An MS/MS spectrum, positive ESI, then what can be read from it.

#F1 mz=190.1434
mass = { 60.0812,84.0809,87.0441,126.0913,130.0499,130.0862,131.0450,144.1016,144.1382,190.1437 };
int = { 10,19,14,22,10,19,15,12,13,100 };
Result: Likely formula C9H19NO3 ([M+H]+, ion C9H20NO3+). Estimated probability 0.91. Elutes at 0.3 min.

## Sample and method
Source: Mus musculus
Instrument: Q Exactive
Study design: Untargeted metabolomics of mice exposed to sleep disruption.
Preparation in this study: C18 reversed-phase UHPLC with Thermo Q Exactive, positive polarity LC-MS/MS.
Strain: C57BL/6N
Method: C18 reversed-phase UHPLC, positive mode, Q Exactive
Treatment: sleep disruption (group not specified)
Project: ONR MouseStudy
Tags: Sleep disruption
